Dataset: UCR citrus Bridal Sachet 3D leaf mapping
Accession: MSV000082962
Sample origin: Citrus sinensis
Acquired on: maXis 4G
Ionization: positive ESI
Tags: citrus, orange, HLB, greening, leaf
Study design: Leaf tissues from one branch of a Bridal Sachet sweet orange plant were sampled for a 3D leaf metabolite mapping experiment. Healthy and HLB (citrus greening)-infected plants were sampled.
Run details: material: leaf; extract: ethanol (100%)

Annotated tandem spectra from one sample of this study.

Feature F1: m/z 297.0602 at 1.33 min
87.0438 (21)
105.0342 (1000) [C7H5O+]
106.0372 (52)
119.0438 (23)
123.0429 (52) [C7H7O2+]
136.0585 (112)
147.0467 (28)
177.0542 (48) [C10H9O3+]
231.9292 (21)
277.1204 (31)
279.0470 (60) [C13H11O7+ loss of H2O]
297.0601 (177) [precursor]
What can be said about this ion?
Ion formula C13H13O8+; adduct and structure open. Another ion of the same compound would help confirm this.

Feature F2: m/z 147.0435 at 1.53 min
91.0547 (81) [C7H7+ loss of C2O2]
102.0563 (42)
117.0942 (61)
118.0399 (59)
119.0496 (306) [C8H7O+ loss of CO]
147.0443 (1000) [precursor]
Best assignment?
Ion formula C9H7O2+; adduct and structure open.

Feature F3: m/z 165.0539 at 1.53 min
91.0537 (62) [C7H7+ loss of C2H2O3]
119.0501 (257) [C8H7O+ loss of CH2O2]
120.0514 (101)
124.0895 (59)
128.9547 (91)
146.9721 (52)
147.0441 (1000) [C9H7O2+ loss of H2O]
148.0466 (218)
149.1241 (68)
165.0570 (449)
Best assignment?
Ion formula C9H9O3+; adduct and structure open. Likely class: Cinnamic acids and derivatives.

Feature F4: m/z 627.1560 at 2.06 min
85.0295 (30)
303.0494 (1000) [C15H11O7+]
304.0519 (155)
305.0537 (31)
465.1049 (122)
What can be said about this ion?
[M+H]+ of C27H30O17: Quercetin 3-O-sophoroside, O=c1c(OC2OC(CO)C(O)C(O)C2OC2OC(CO)C(O)C(O)C2O)c(-c2ccc(O)c(O)c2)oc2cc(O)cc(O)c12, or an isomer much like it. Likely class: Flavonoids.
Possible structures for C27H30O17 [M+H]+ (probability): q-Gal-glu, O=c1c(OC2OC(CO)C(O)C(O)C2O)c(-c2ccc(O)c(O)c2)oc2cc(OC3OC(CO)C(O)C(O)C3O)cc(O)c12 (24%); Quercetin 3-gentiobioside, O=c1c(OC2OC(COC3OC(CO)C(O)C(O)C3O)C(O)C(O)C2O)c(-c2ccc(O)c(O)c2)oc2cc(O)cc(O)c12 (7%); Quercetin 3-O-sophoroside, O=c1c(OC2OC(CO)C(O)C(O)C2OC2OC(CO)C(O)C(O)C2O)c(-c2ccc(O)c(O)c2)oc2cc(O)cc(O)c12 (7%); Quercetin-3,4'-O-di-beta-glucoside, O=c1c(OC2OC(CO)C(O)C(O)C2O)c(-c2ccc(OC3OC(CO)C(O)C(O)C3O)c(O)c2)oc2cc(O)cc(O)c12 (4%); Quercetin 3-beta-laminaribioside, O=c1c(OC2OC(CO)C(O)C(OC3OC(CO)C(O)C(O)C3O)C2O)c(-c2ccc(O)c(O)c2)oc2cc(O)cc(O)c12 (4%); not listed (54%)

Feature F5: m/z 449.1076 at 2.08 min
89.0628 (109)
121.0262 (100)
121.1025 (114)
129.0685 (95) [C10H9+]
160.9889 (82)
165.0186 (209) [C8H5O4+]
207.0978 (91)
217.0366 (123)
249.1506 (146)
265.0020 (105)
285.0761 (146) [C16H13O5+]
287.0540 (91) [C15H11O6+]
298.0690 (136)
299.0563 (841) [C16H11O6+]
301.0651 (109)
311.0555 (186) [C17H11O6+]
315.1368 (105)
319.2282 (91)
325.0649 (86)
326.0775 (105)
327.0876 (136) [C18H15O6+]
329.0656 (1000) [C17H13O7+]
341.0912 (123)
344.0202 (95)
351.0527 (114)
353.0644 (291) [C19H13O7+ loss of C2H8O4]
355.0716 (105)
371.1082 (105) [C20H19O7+ loss of CH2O4]
383.0936 (173) [C17H19O10+ loss of C4H2O]
384.0853 (91)
395.0977 (205) [C18H19O10+ loss of C3H2O]
413.0843 (86) [C21H17O9+ loss of 2 H2O]
431.1005 (427)
447.2221 (132)
447.2606 (100)
449.1094 (723) [precursor]
Identity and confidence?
Ion formula C21H21O11+; adduct and structure open.

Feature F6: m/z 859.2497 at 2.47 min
85.0289 (65) [C4H5O2+]
127.0376 (50) [C6H7O3+]
145.0534 (54)
153.0190 (62) [C7H5O4+]
177.0540 (167) [C10H9O3+]
178.0624 (31)
179.0311 (30)
195.0300 (146) [C9H7O5+]
249.0656 (55)
261.0338 (35)
263.0523 (56) [C13H11O6+]
281.0617 (62)
303.0845 (1000) [C16H15O6+]
304.0896 (211)
327.0899 (31)
345.0979 (175) [C18H17O7+]
346.1021 (65)
369.0953 (32)
395.1039 (38)
411.1108 (32)
413.1245 (37)
423.0849 (44) [C26H15O6+]
431.1339 (85)
449.1432 (87) [C22H25O10+]
465.1319 (56) [C29H21O6+]
466.1399 (38)
515.1236 (31)
533.1266 (146) [C25H25O13+]
551.1414 (236)
552.1455 (69)
575.1466 (73) [C20H31O19+]
593.1533 (49)
661.1774 (54)
680.1901 (31)
695.1768 (32)
697.1883 (38)
What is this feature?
Likely formula C37H46O23 ([M+H]+, ion C37H47O23+). Likely class: Flavonoids.

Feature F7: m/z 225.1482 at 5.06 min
79.0575 (203)
93.0709 (317) [C7H9+]
97.1040 (69)
107.0837 (95) [C8H11+]
119.8386 (46)
121.0698 (98)
123.0780 (56)
127.0787 (78)
129.0691 (62) [C10H9+ loss of C3H12O3]
135.0787 (65) [C9H11O+ loss of C4H10O2]
147.1146 (203)
151.1461 (85) [C11H19+ loss of C2H2O3]
161.0926 (62)
161.1282 (108)
162.1343 (121)
171.1039 (75)
171.9721 (85)
172.1133 (46)
172.9539 (56)
179.1503 (78)
181.1609 (69)
189.0355 (59)
189.1273 (101) [C13H17O+ loss of 2 H2O]
190.1325 (186)
191.9982 (69)
207.1388 (1000) [C13H19O2+ loss of H2O]
208.1396 (333)
225.1474 (59) [precursor]
Annotation?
Ion formula C13H21O3+; adduct and structure open.

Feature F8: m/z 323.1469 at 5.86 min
81.0709 (66) [C6H9+]
117.0667 (72)
269.1247 (51)
279.0907 (63)
323.1463 (1000) [precursor]
Identity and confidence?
Likely formula C15H24O6 ([M+Na]+, ion C15H24NaO6+). Another ion of the same compound would help confirm this.

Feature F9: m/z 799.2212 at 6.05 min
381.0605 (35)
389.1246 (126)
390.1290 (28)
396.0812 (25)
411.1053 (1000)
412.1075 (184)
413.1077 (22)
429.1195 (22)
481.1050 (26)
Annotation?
Ion formula C40H40NaO16+; adduct and structure open. Likely class: Flavonoids.

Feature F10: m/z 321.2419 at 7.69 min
97.0651 (126) [C6H9O+]
105.0684 (60) [C8H9+]
107.0837 (332) [C8H11+]
109.0985 (129)
115.0532 (99) [C9H7+]
125.0933 (170)
133.1017 (60) [C10H13+]
134.1069 (58)
144.0913 (88)
149.0958 (110) [C10H13O+]
149.1360 (181)
161.1311 (129) [C12H17+]
163.1152 (71)
171.1420 (93)
177.1234 (88)
182.0919 (66)
189.1232 (82)
197.1341 (96)
199.8554 (58)
206.8654 (77)
207.1322 (63)
209.8173 (74)
217.1430 (469)
231.1759 (118)
232.1214 (66)
233.1954 (66)
239.1894 (60)
243.9986 (71)
257.1895 (291) [C18H25O+ loss of C2H8O2]
275.1260 (71)
275.2014 (1000) [C18H27O2+ loss of C2H6O]
276.2029 (203)
277.2130 (93) [C18H29O2+ loss of C2H4O]
303.2340 (181)
304.2277 (121)
321.2408 (983) [precursor]
Which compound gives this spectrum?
Ion formula C20H33O3+; adduct and structure open.
